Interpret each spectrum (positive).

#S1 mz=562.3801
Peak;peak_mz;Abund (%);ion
1;89.0603;100;C4H9O2+
2;133.0861;44;C6H13O3+
3;59.0500;31;C3H7O+
4;87.0446;19;C4H7O2+
5;562.3838;13;C25H56NO12+ (precursor)
6;147.1016;13;C7H15O3+
7;103.0757;12;C5H11O2+
8;177.1120;11;C8H17O4+
9;545.3552;11;C25H53O12+ (NH3 lost)
10;103.0394;10;C4H7O3+
11;101.0603;8;C5H9O2+
12;191.1276;6;C9H19O4+
13;73.0292;6;C3H5O2+
14;117.0550;5;C5H9O3+
15;85.0652;4;
16;235.1544;4;
17;90.0636;3;
18;131.0707;3;
19;73.0655;3;
20;129.0910;3;
21;221.1390;2;
22;87.0808;2;
What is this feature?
Likely formula C25H52O12 ([M+NH4]+, ion C25H56NO12+). Class: Organooxygen compounds. Confidence 0.96. tR 107 s.
Possible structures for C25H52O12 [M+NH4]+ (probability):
CC(C)OCCOCCOCCOCCOCCOCCOCCOCCOCCOCCOCCO, p=6%
CCOCCOCCOCCOCCOCCOCCOCCOCCOCCOCCOCCOC, p=5%
CC(COCCOCCOCCOCCOCCO)OCC(C)OCC(C)OCCOCCOCCO (in silico), p=4%
other, p=85%

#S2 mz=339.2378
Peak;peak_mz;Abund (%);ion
1;59.0500;100;C3H7O+
2;89.0603;57;C4H9O2+
3;103.0758;47;C5H11O2+
4;147.1015;28;C7H15O3+ (C9H20O4 lost)
5;339.2376;20;C16H35O7+ (precursor)
6;85.0290;18;C4H5O2+
7;101.0602;13;C5H9O2+
8;161.1171;11;C8H17O3+ (C8H18O4 lost)
9;205.1436;9;C10H21O4+ (C6H14O3 lost)
10;87.0446;6;C4H7O2+
11;235.1786;5;
12;117.0913;4;C6H13O2+
13;120.0806;4;
14;223.1537;4;
15;251.1247;4;
16;58.0658;4;
17;103.0393;4;
18;115.0756;4;
19;60.0816;3;
20;57.0342;3;
21;135.1168;3;
22;99.0445;3;
Identity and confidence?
Likely formula C16H34O7 ([M+H]+, ion C16H35O7+). Class: Organooxygen compounds. Confidence 0.96. tR 110 s.

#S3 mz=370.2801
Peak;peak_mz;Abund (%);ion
1;59.0500;100;C3H7O+
2;178.0861;80;
3;353.2532;68;
4;120.0809;59;
5;146.0599;42;
6;89.0603;40;C4H9O2+
7;103.0758;40;C5H11O2+
8;195.0362;24;
9;116.9682;23;
10;105.0703;21;C8H9+
11;117.0912;18;C6H13O2+
12;161.1170;18;C8H17O3+
13;101.0965;14;C6H13O+
14;145.1221;12;C8H17O2+
15;166.0863;12;C9H12NO2+
16;133.0860;9;C6H13O3+
17;219.1586;9;
18;189.1491;8;C10H21O3+ (C7H19NO4 lost)
19;57.0707;8;C4H9+
20;101.0601;7;C5H9O2+
21;352.2125;6;
22;354.2574;5;
What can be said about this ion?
The ion is C17H40NO7+. Class: Organooxygen compounds. Confidence 0.93. tR 113 s.

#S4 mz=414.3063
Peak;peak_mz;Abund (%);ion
1;59.0500;100;C3H7O+
2;89.0603;89;C4H9O2+
3;397.2795;65;
4;103.0758;55;C5H11O2+
5;147.1015;26;C7H15O3+
6;161.1172;16;C8H17O3+
7;133.0862;14;C6H13O3+
8;117.0912;13;C6H13O2+
9;145.1222;13;C8H17O2+
10;205.1432;12;C10H21O4+
11;101.0965;12;C6H13O+
12;101.0601;10;C5H9O2+
13;414.3064;10;C19H44NO8+ (precursor)
14;57.0708;9;C4H9+
15;87.0447;8;C4H7O2+
16;73.0654;8;C4H9O+
17;398.2823;7;
18;177.1122;6;C8H17O4+
19;189.1485;6;C10H21O3+
20;263.1861;5;
21;219.1585;5;
22;55.0550;3;
Which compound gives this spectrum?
Likely formula C19H40O8 ([M+NH4]+, ion C19H44NO8+). Confidence 0.93. tR 114 s.
Possible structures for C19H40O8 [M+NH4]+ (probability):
CC(CO)OCC(C)OCC(C)OCC(C)OCC(C)OCCOCCO (in silico), p=8%
CC(O)COC(C)COC(C)COC(C)COC(C)COCCOCCO (in silico), p=3%
other, p=89%

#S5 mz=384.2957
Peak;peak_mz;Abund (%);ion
1;89.0602;100;C4H9O2+
2;59.0500;95;C3H7O+
3;367.2688;89;
4;120.0809;58;
5;57.0707;49;C4H9+
6;101.0965;39;C6H13O+
7;178.0861;36;
8;352.1415;33;
9;159.1377;31;C9H19O2+
10;145.1221;26;C8H17O2+
11;59.0612;26;
12;119.0493;24;C8H7O+
13;103.0757;23;C5H11O2+
14;146.0600;23;
15;180.1014;22;
16;133.0861;19;C6H13O3+
17;87.0810;15;C5H11O+
18;115.1119;14;C7H15O+
19;203.1643;10;C11H23O3+ (C7H19NO4 lost)
20;83.0859;9;C6H11+
21;147.1017;9;C7H15O3+
22;111.0445;8;C6H7O2+
What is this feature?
The ion is C18H42NO7+. Confidence 0.94. tR 122 s.

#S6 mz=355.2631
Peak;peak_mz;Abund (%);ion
1;355.2628;100;C24H35O2+ (precursor)
2;85.0290;28;C4H5O2+
3;99.0445;21;C5H7O2+
4;103.0758;14;C5H11O2+
5;59.0499;12;C3H7O+
6;159.1167;9;C12H15+ (C12H20O2 lost)
7;213.1633;9;
8;145.1010;9;C11H13+
9;119.0855;8;C9H11+
10;147.1167;7;C11H15+
11;95.0859;7;C7H11+
12;107.0858;7;C8H11+
13;337.2550;7;
14;199.1481;6;C15H19+ (C9H16O2 lost)
15;105.0703;6;C8H9+
16;133.1011;6;C10H13+
17;81.0705;6;C6H9+
18;93.0704;6;C7H9+
19;245.1533;5;
20;227.1786;5;
21;121.1012;4;C9H13+
22;185.1323;4;C14H17+ (C10H18O2 lost)
Annotation?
Likely formula C24H38O4 ([M+H-2H2O]+, ion C24H35O2+). Confidence 1.00. tR 128 s.
Possible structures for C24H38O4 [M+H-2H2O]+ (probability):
Apocholic acid, CC(CCC(=O)O)C1CCC2=C3CCC4CC(O)CCC4(C)C3CC(O)C21C, p=30%
CC(CCC(=O)O)C1CCC2C3C(O)CC4CCC=CC4(C)C3CC(O)C12C, p=18%
other, p=52%

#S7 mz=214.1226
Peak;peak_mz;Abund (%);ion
1;214.1225;100;C14H16NO+ (precursor)
2;186.0914;27;C12H12NO+ (C2H4 lost)
3;185.0836;3;
4;88.0761;2;C4H10NO+ (C10H6 lost)
5;187.0953;1;
6;158.0963;1;
7;157.0884;1;
8;95.0857;1;
9;109.1016;1;
Best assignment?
Likely formula C14H15NO ([M+H]+, ion C14H16NO+). Confidence 0.97. tR 141 s.

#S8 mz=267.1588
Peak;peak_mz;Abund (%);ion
1;193.1224;100;C12H17O2+ (C3H6O2 lost)
2;267.1596;25;C15H23O4+ (precursor)
3;151.0755;18;C9H11O2+ (C6H12O2 lost)
4;109.0650;11;C7H9O+ (C8H14O3 lost)
5;95.0858;10;C7H11+ (C8H12O4 lost)
6;98.9851;9;
7;85.0654;6;C5H9O+ (C10H14O3 lost)
8;161.0598;6;
9;69.0706;5;C5H9+ (C10H14O4 lost)
10;235.1324;5;
11;249.1860;5;
12;121.1016;5;C9H13+ (C6H10O4 lost)
13;109.1015;4;C8H13+ (C7H10O4 lost)
14;92.0229;4;
15;57.0707;4;
16;123.1169;4;
17;119.0855;3;
18;221.1890;3;
19;209.1170;3;
20;265.1213;3;
21;262.0534;3;
22;81.0703;3;
What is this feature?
Likely formula C15H22O4 ([M+H]+, ion C15H23O4+). Confidence 0.91. tR 153 s.

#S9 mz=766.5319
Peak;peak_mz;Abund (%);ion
1;89.0602;100;C4H9O2+
2;133.0860;47;C6H13O3+
3;766.5309;34;C39H76NO13+ (precursor)
4;59.0500;31;C3H7O+
5;87.0446;25;C4H7O2+
6;71.0863;21;C5H11+
7;247.2055;13;C17H27O+
8;103.0758;13;C5H11O2+
9;177.1121;13;C8H17O4+
10;85.1018;13;C6H13+
11;291.2316;13;
12;749.5037;12;
13;57.0707;11;C4H9+
14;121.0650;9;C8H9O+
15;92.0216;8;
16;101.0600;7;C5H9O2+
17;73.0290;7;C3H5O2+
18;147.1011;6;
19;131.0706;6;C6H11O3+
20;87.0812;5;C5H11O+
21;191.1276;5;C9H19O4+
22;159.1381;4;C9H19O2+
Identity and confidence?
Likely formula C39H72O13 ([M+NH4]+, ion C39H76NO13+). Confidence 0.98. tR 184 s.
Possible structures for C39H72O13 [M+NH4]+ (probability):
CCCCCCCCCc1ccc(OCCOCCOCCOCCOCCOCCOCCOCCOCCOCCOCCOCCO)cc1, p=50%
CCCCCCCCc1ccc(OCCOCCOCCOCCOCCOCCOCCOCCOCCOCCOCCOCCOC)cc1, p=4%
CCCCCCCCCc1ccccc1OCCOCCOCCOCCOCCOCCOCCOCCOCCOCCOCCOCCO (in silico), p=3%
other, p=43%

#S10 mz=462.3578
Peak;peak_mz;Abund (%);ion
1;99.0445;100;C5H7O2+
2;462.3589;48;C28H48NO4+ (precursor)
3;71.0499;5;C4H7O+
4;81.0706;3;
5;117.0548;1;
6;427.3191;1;
7;57.0707;1;
8;445.3340;1;
9;85.0292;1;
10;100.0480;1;
11;124.0490;1;
12;133.1015;1;
13;95.0860;1;
14;109.1013;1;
15;83.0860;1;
What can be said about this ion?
Ion formula probably C28H48NO4+. Confidence 0.86. tR 207 s.

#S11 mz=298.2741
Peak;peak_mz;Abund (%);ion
1;62.0609;100;C2H8NO+
2;281.2471;69;
3;95.0860;63;C7H11+
4;298.2785;60;C18H36NO2+ (precursor)
5;69.0706;49;C5H9+
6;109.1016;39;C8H13+ (C10H23NO2 lost)
7;81.0706;35;C6H9+
8;83.0861;29;C6H11+
9;123.1171;29;C9H15+ (C9H21NO2 lost)
10;111.1171;28;C8H15+ (C10H21NO2 lost)
11;274.9689;17;
12;57.0707;15;C4H9+
13;135.1163;15;C10H15+ (C8H21NO2 lost)
14;97.1017;13;C7H13+
15;121.1015;11;C9H13+ (C9H23NO2 lost)
16;67.0549;10;C5H7+
17;183.1371;9;
18;137.1326;9;C10H17+ (C8H19NO2 lost)
19;107.0861;9;C8H11+ (C10H25NO2 lost)
20;79.0545;9;C6H7+
21;172.0116;8;
22;55.0551;8;C4H7+
Which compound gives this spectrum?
[M+H]+ of NAE 16:1, C18H35NO2 (rule-based lipid annotation). tR 209 s.

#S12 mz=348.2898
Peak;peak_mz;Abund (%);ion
1;62.0608;100;C2H8NO+
2;348.2891;98;C22H38NO2+ (precursor)
3;95.0860;22;C7H11+
4;67.0550;19;C5H7+
5;105.0701;19;C8H9+
6;91.0547;19;C7H7+
7;133.1010;11;C10H13+
8;81.0703;11;C6H9+
9;119.0861;10;C9H11+
10;93.0705;10;C7H9+
11;121.1016;9;C9H13+
12;131.0858;8;C10H11+
13;79.0549;8;C6H7+
14;203.1792;7;C15H23+ (C7H15NO2 lost)
15;92.0236;7;
16;92.0187;6;
17;331.2617;6;
18;113.0602;5;C6H9O2+
19;99.0441;5;C5H7O2+
20;117.0704;5;C9H9+
21;138.0535;5;
22;85.8748;4;
What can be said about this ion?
[M+H]+ of NAE 20:4, C22H37NO2 (rule-based lipid annotation). tR 215 s.

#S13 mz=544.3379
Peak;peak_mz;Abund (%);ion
1;544.3372;100;C26H52NNaO7P+ (precursor)
2;146.9817;92;C2H5NaO4P+
3;184.0733;45;
4;86.0970;41;C5H12N+
5;485.2641;38;C23H43NaO7P+ (C3H9N lost)
6;339.2887;32;C19H40NaO3+
7;104.1074;27;C5H14NO+
8;87.0447;10;C4H7O2+
9;69.0706;10;C5H9+
10;95.0859;10;C7H11+
11;83.0863;7;C6H11+
12;67.0551;7;C5H7+
13;81.0704;6;C6H9+
14;97.1018;6;C7H13+
15;121.1012;4;C9H13+
16;135.1169;4;C10H15+
17;124.9998;4;
18;92.0223;4;
19;71.0734;3;
20;149.1327;3;
21;93.0703;3;
22;71.0862;3;
Identity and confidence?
The ion is C26H52NNaO7P+. Class: Glycerophospholipids. Confidence 0.99. tR 229 s.

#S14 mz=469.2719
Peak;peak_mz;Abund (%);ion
1;127.0156;100;C2H8O4P+
2;183.0418;35;C5H12O5P+
3;165.0311;29;C5H10O4P+
4;169.0261;28;C4H10O5P+
5;113.0002;21;CH6O4P+
6;95.0859;15;C7H11+
7;81.0706;15;C6H9+
8;469.2709;14;C25H42O6P+ (precursor)
9;93.0704;12;C7H9+
10;67.0550;12;C5H7+
11;91.0547;11;C7H7+
12;79.0549;10;C6H7+
13;119.0857;10;C9H11+
14;69.0706;8;C5H9+
15;133.1016;8;C10H13+
16;71.0863;8;C5H11+
17;415.3593;7;
18;105.0701;7;C8H9+
19;107.0859;7;C8H11+
20;328.2944;6;
21;327.2890;6;
22;92.0208;6;
Annotation?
The ion is C25H42O6P+. This ion alone may not settle the call. Confidence 0.93. tR 265 s.

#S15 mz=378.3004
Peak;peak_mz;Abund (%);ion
1;116.0709;100;C5H10NO2+
2;70.0659;69;C4H8N+
3;378.3008;23;C23H40NO3+ (precursor)
4;81.0705;11;C6H9+
5;89.0603;9;
6;95.0860;8;C7H11+
7;73.0291;7;C3H5O2+
8;334.2490;4;
9;318.2384;4;
10;69.0705;4;
11;262.2524;4;
12;67.0549;4;
13;92.0235;3;
14;85.0658;3;
15;92.0185;2;
16;151.0978;2;
17;93.0707;2;
18;79.0551;2;
19;57.0706;2;
20;173.0192;2;
21;280.2639;2;
22;317.2442;2;
Which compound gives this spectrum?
The ion is C23H40NO3+. Confidence 1.00. tR 275 s.

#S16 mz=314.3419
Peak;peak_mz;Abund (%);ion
1;314.3411;100;C20H44NO+ (precursor)
2;95.0859;10;C7H11+
3;71.0860;9;C5H11+
4;81.0703;8;C6H9+
5;57.0704;7;C4H9+
6;109.1012;4;C8H13+
7;62.0607;4;C2H8NO+
8;69.0704;3;C5H9+
9;296.3310;3;
10;67.0549;3;C5H7+
11;245.2259;3;
12;83.0860;3;C6H11+
13;107.0863;2;
14;263.2367;2;
15;279.2302;2;
16;97.1014;2;C7H13+
17;92.0228;2;
18;93.0704;2;
19;161.1340;2;
20;69.8854;2;
21;85.1017;2;C6H13+
Annotation?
Ion formula probably C20H44NO+. Confidence 0.89. tR 309 s.

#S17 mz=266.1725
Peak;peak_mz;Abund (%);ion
1;266.1724;100;C13H25NNaO3+ (precursor)
2;81.0705;17;C6H9+ (C7H16NNaO3 lost)
3;95.0861;17;C7H11+ (C6H14NNaO3 lost)
4;67.0550;16;C5H7+ (C8H18NNaO3 lost)
5;69.0705;9;C5H9+ (C8H16NNaO3 lost)
6;92.0207;9;
7;109.1013;8;C8H13+ (C5H12NNaO3 lost)
8;83.0860;7;C6H11+ (C7H14NNaO3 lost)
9;93.0704;3;C7H9+ (C6H16NNaO3 lost)
10;97.1016;3;C7H13+ (C6H12NNaO3 lost)
11;107.0857;2;C8H11+ (C5H14NNaO3 lost)
12;79.0545;2;C6H7+ (C7H18NNaO3 lost)
13;91.0545;2;C7H7+ (C6H18NNaO3 lost)
14;73.0766;2;
15;56.0501;2;C3H6N+
16;55.0550;2;C4H7+
17;220.1688;2;C12H23NNaO+ (CH2O2 lost)
18;57.0705;2;C4H9+
19;135.1167;2;C10H15+ (C3H10NNaO3 lost)
20;98.9849;2;
21;123.1171;2;C9H15+ (C4H10NNaO3 lost)
22;138.0900;2;C6H13NNaO+ (C7H12O2 lost)
Identity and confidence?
The ion is C13H25NNaO3+. This ion alone may not settle the call. Confidence 0.94. tR 345 s.

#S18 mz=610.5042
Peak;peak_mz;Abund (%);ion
1;95.0860;100;C7H11+
2;81.0705;91;C6H9+
3;575.4662;85;
4;67.0549;75;C5H7+
5;557.4545;70;
6;59.0612;50;
7;279.2309;46;
8;121.1011;43;C9H13+
9;60.0815;41;
10;109.1014;38;C8H13+
11;69.0707;32;C5H9+
12;153.1384;32;
13;107.0858;31;C8H11+
14;93.0702;29;C7H9+
15;83.0861;27;C6H11+
16;389.3418;26;C26H45O2+
17;123.1171;25;C9H15+
18;135.1166;23;C10H15+
19;133.1012;23;C10H13+
20;139.1118;21;C9H15O+
21;119.0858;20;C9H11+
22;435.3461;20;
Identity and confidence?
The ion is C36H68NO6+. Confidence 0.91. tR 361 s.

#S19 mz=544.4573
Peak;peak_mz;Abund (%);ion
1;299.2585;100;C18H35O3+
2;95.0862;54;C7H11+
3;281.2479;37;C18H33O2+
4;81.0704;31;C6H9+
5;69.0705;28;C5H9+
6;161.1326;28;C12H17+
7;109.1015;28;C8H13+
8;217.0178;28;
9;97.1017;27;C7H13+
10;83.0861;26;C6H11+
11;179.1428;24;C12H19O+
12;263.2364;23;
13;92.0208;21;
14;245.2256;20;
15;67.0550;20;C5H7+
16;71.0862;18;C5H11+
17;57.0707;16;C4H9+
18;93.0701;16;C7H9+
19;211.1687;16;
20;184.0742;10;
21;137.1327;10;C10H17+
22;133.1015;8;C10H13+
Which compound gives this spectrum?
Likely formula C31H58O6 ([M+NH4]+, ion C31H62NO6+). Confidence 0.94. tR 385 s.

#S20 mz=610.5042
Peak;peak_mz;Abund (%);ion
1;95.0862;100;C7H11+
2;81.0706;90;C6H9+
3;67.0550;75;C5H7+
4;575.4661;68;
5;557.4573;51;C36H61O4+ (2 H2O + NH3 lost)
6;93.0704;41;C7H9+
7;279.2312;40;
8;121.1014;38;C9H13+
9;59.0612;35;
10;109.1015;33;C8H13+
11;69.0706;31;C5H9+
12;107.0860;29;C8H11+
13;123.1170;27;C9H15+
14;97.1017;25;C7H13+
15;137.1328;22;C10H17+
16;83.0861;21;C6H11+
17;60.0817;21;
18;293.2480;18;C19H33O2+
19;135.1171;18;C10H15+
20;119.0861;12;C9H11+
21;131.0856;12;C10H11+
22;100.1127;12;
What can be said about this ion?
The ion is C36H68NO6+. Confidence 0.91. tR 391 s.

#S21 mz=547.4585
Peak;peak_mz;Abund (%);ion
1;530.4321;100;C32H56N3O3+ (NH3 lost)
2;292.2022;31;C16H26N3O2+
3;209.1289;12;C11H17N2O2+
4;531.4366;11;
5;512.4202;7;
6;81.0707;7;C6H9+
7;104.1074;6;C5H14NO+
8;95.0860;6;C7H11+
9;529.4255;5;
10;323.2776;5;
11;208.1443;5;C11H18N3O+
12;58.9374;4;
13;218.1289;4;C12H16N3O+
14;69.0706;4;C5H9+
15;57.0707;4;C4H9+
16;67.0550;4;
17;109.1015;3;
18;107.0858;3;
19;125.0714;3;
20;92.0199;3;
21;59.0611;2;
22;123.1170;2;
What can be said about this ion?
Ion formula probably C32H59N4O3+. Confidence 0.82. tR 408 s.

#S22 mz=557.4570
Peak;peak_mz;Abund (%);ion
1;95.0860;100;C7H11+
2;81.0705;88;C6H9+
3;67.0550;65;C5H7+
4;109.1016;55;C8H13+
5;119.0858;45;C9H11+
6;93.0702;42;C7H9+
7;59.0611;37;
8;105.0703;36;C8H9+
9;69.0706;32;C5H9+
10;83.0861;32;C6H11+
11;161.1322;31;C12H17+
12;107.0857;30;C8H11+
13;147.1168;30;C11H15+
14;133.1014;27;C10H13+
15;145.1010;26;C11H13+
16;539.4449;26;
17;317.2099;25;
18;92.0222;25;
19;121.1012;25;C9H13+
20;61.9400;15;
21;55.0550;13;C4H7+
22;149.1324;13;C11H17+
What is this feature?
The ion is C36H61O4+. Confidence 1.00. tR 410 s.

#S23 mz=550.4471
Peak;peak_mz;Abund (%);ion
1;515.4097;100;C33H55O4+ (H2O + NH3 lost)
2;81.0703;54;C6H9+
3;95.0861;50;C7H11+
4;119.0857;46;C9H11+
5;465.3733;43;C32H49O2+ (CH11NO3 lost)
6;67.0550;39;C5H7+
7;69.0706;33;C5H9+
8;121.1013;32;C9H13+
9;93.0704;32;C7H9+
10;107.0858;30;C8H11+
11;133.1012;29;C10H13+
12;145.1015;28;C11H13+
13;109.1016;28;C8H13+
14;105.0705;22;C8H9+
15;497.3992;22;C33H53O3+ (2 H2O + NH3 lost)
16;92.0209;13;
17;147.1172;13;C11H15+
18;99.0445;13;C5H7O2+
19;97.1015;12;C7H13+
20;533.4229;12;C33H57O5+ (NH3 lost)
21;279.2314;11;
22;447.3607;11;
What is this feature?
Likely formula C33H56O5 ([M+NH4]+, ion C33H60NO5+). Confidence 0.76. tR 429 s.

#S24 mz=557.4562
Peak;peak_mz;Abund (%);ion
1;557.4612;100;C36H61O4+ (precursor)
2;81.0706;24;C6H9+
3;95.0860;20;C7H11+
4;119.0857;17;C9H11+
5;67.0549;11;C5H7+
6;69.0706;11;C5H9+
7;105.0702;10;C8H9+
8;100.1125;10;
9;109.1013;9;C8H13+
10;107.0857;9;C8H11+
11;93.0702;9;C7H9+
12;79.0549;9;C6H7+
13;161.1319;8;
14;92.0198;8;
15;121.1017;8;C9H13+
16;60.0816;5;
17;539.4460;5;C36H59O3+ (H2O lost)
18;83.0861;5;C6H11+
19;55.0551;5;C4H7+
20;123.1171;4;C9H15+
21;131.0852;4;C10H11+
22;175.1485;4;C13H19+
What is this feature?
The ion is C36H61O4+. Class: Fatty Acyls. Confidence 1.00. tR 470 s.

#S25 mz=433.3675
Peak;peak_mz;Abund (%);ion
1;71.0863;100;C5H11+
2;85.1018;78;C6H13+
3;149.0233;68;
4;151.0754;60;C9H11O2+
5;57.0707;55;C4H9+
6;167.0701;37;C9H11O3+
7;433.3705;36;C28H49O3+ (precursor)
8;69.0707;33;C5H9+
9;97.1017;27;C7H13+
10;83.0860;25;C6H11+
11;416.3659;24;C28H48O2+•
12;89.0605;19;
13;415.3591;18;C28H47O2+ (H2O lost)
14;111.1172;18;C8H15+
15;191.1068;18;C12H15O2+
16;238.9999;14;
17;177.0912;12;C11H13O2+
18;55.0551;8;C4H7+
19;133.0863;5;
20;125.1323;5;C9H17+
21;415.2529;5;
22;205.1231;4;C13H17O2+
Identity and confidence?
The ion is C28H49O3+. Class: Prenol lipids. Confidence 0.99. tR 561 s.
Possible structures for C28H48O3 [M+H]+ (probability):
beta-Tocopheryl quinone, CC1=CC(=O)C(C)=C(CCC(C)(O)CCCC(C)CCCC(C)CCCC(C)C)C1=O, p=11%
CC1=C(C)C2(O)OC(C)(CCCC(C)CCCC(C)CCCC(C)C)CCC2=CC1=O, p=11%
gamma-tocopherylquinone, CC1=C(C)C(=O)C(CCC(C)(O)CCCC(C)CCCC(C)CCCC(C)C)=CC1=O, p=6%
other, p=72%

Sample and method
Sample origin: Homo sapiens
Instrument: Q-Exactive MS
Study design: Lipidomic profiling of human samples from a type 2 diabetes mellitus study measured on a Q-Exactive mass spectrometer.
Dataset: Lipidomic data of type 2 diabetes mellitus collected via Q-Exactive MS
Tags: metabolomics
